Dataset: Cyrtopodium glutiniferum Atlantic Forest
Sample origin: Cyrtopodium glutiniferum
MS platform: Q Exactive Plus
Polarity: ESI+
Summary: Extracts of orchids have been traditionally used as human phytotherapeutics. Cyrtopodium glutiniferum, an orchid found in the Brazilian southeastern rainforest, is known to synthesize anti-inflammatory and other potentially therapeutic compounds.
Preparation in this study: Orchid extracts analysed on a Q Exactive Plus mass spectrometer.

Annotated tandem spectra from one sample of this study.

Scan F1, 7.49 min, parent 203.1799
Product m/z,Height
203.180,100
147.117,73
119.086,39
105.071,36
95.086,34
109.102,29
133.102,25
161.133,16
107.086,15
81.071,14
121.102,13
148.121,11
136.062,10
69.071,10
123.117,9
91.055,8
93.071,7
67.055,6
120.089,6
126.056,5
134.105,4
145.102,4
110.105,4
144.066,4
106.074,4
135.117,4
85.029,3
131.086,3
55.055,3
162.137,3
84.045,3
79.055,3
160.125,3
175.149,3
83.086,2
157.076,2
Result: Composition C15H23+; not identified further.
Peak assignments: 55.055 C4H7+ | 67.055 C5H7+ | 69.071 C5H9+ | 79.055 C6H7+ | 81.071 C6H9+ | 91.055 C7H7+ | 93.071 C7H9+ | 95.086 C7H11+ | 105.071 C8H9+ (C7H14 lost) | 107.086 C8H11+ (C7H12 lost) | 109.102 C8H13+ (C7H10 lost) | 119.086 C9H11+ (C6H12 lost) | 121.102 C9H13+ (C6H10 lost) | 123.117 C9H15+ (C6H8 lost) | 131.086 C10H11+ (C5H12 lost) | 133.102 C10H13+ (C5H10 lost) | 135.117 C10H15+ (C5H8 lost) | 145.102 C11H13+ (C4H10 lost) | 147.117 C11H15+ (C4H8 lost) | 161.133 C12H17+ (C3H6 lost) | 175.149 C13H19+ (C2H4 lost) | 203.180 C15H23+ (precursor)

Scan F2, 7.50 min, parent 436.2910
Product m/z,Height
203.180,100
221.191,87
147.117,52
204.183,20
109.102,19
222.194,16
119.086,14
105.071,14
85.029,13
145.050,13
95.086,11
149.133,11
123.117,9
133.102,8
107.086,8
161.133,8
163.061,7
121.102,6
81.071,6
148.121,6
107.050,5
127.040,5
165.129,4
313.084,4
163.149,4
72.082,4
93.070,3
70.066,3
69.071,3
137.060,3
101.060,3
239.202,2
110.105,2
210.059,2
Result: C21H42NO8+; most likely C21H38O8 as [M+NH4]+. No structure assigned. Likely class: Prenol lipids.
Peak assignments: 81.071 C6H9+ | 85.029 C4H5O2+ | 95.086 C7H11+ | 105.071 C8H9+ | 107.050 C7H7O+ | 107.086 C8H11+ | 109.102 C8H13+ | 119.086 C9H11+ | 121.102 C9H13+ | 123.117 C9H15+ | 127.040 C6H7O3+ | 133.102 C10H13+ | 145.050 C6H9O4+ | 147.117 C11H15+ | 149.133 C11H17+ | 161.133 C12H17+ | 163.061 C6H11O5+ | 163.149 C12H19+ | 165.129 C11H17O+ | 203.180 C15H23+ | 221.191 C15H25O+

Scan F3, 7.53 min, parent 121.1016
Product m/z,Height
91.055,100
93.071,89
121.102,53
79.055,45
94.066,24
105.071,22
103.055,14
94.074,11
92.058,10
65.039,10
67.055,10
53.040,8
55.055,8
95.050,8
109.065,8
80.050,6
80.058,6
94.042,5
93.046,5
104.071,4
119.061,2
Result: Composition C9H13+; not identified further.
Peak assignments: 53.040 C4H5+ (C5H8 lost) | 55.055 C4H7+ (C5H6 lost) | 65.039 C5H5+ (C4H8 lost) | 67.055 C5H7+ (C4H6 lost) | 79.055 C6H7+ (C3H6 lost) | 91.055 C7H7+ (C2H6 lost) | 93.071 C7H9+ (C2H4 lost) | 105.071 C8H9+ (CH4 lost) | 121.102 C9H13+ (precursor)

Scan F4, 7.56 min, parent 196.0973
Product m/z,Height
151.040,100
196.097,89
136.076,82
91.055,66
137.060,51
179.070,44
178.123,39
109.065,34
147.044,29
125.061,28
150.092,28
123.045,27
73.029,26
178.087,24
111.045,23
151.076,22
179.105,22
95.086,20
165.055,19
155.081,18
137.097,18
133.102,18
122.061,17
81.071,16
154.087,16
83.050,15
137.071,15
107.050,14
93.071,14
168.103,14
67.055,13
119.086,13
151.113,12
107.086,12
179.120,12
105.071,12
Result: C10H14NO3+; most likely C10H13NO3 as [M+H]+. No structure assigned.
Peak assignments: 67.055 C5H7+ | 73.029 C3H5O2+ | 81.071 C6H9+ | 83.050 C5H7O+ | 91.055 C7H7+ | 93.071 C7H9+ | 95.086 C7H11+ | 105.071 C8H9+ (C2H5NO3 lost) | 107.050 C7H7O+ (C3H7NO2 lost) | 107.086 C8H11+ (C2H3NO3 lost) | 109.065 C7H9O+ (C3H5NO2 lost) | 111.045 C6H7O2+ (C4H7NO lost) | 119.086 C9H11+ (CH3NO3 lost) | 122.061 C7H8NO+ (C3H6O2 lost) | 123.045 C7H7O2+ (C3H7NO lost) | 125.061 C7H9O2+ (C3H5NO lost) | 136.076 C8H10NO+ (C2H4O2 lost) | 137.060 C8H9O2+ (C2H5NO lost) | 137.097 C9H13O+ (CHNO2 lost) | 147.044 C9H7O2+ (CH7NO lost) | 150.092 C9H12NO+ (CH2O2 lost) | 151.040 C8H7O3+ (C2H7N lost) | 151.076 C9H11O2+ (CH3NO lost) | 154.087 C8H12NO2+ (C2H2O lost) | 165.055 C9H9O3+ (CH5N lost) | 168.103 C9H14NO2+ (CO lost) | 178.087 C10H12NO2+ (H2O lost) | 196.097 C10H14NO3+ (precursor)
Ranked candidates for C10H13NO3 [M+H]+: Tyrosine methyl ester, COC(=O)C(N)Cc1ccc(O)cc1 0.44 | 2-(ethylamino)-2-(4-hydroxyphenyl)acetic acid, CCNC(C(=O)O)c1ccc(O)cc1 0.04 | something else 0.52

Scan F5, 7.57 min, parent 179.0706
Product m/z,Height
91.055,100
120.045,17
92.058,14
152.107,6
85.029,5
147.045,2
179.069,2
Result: Composition C10H11O3+; not identified further. Possibly formed in the source.
Peak assignments: 85.029 C4H5O2+ (C6H6O lost) | 91.055 C7H7+ (C3H4O3 lost)
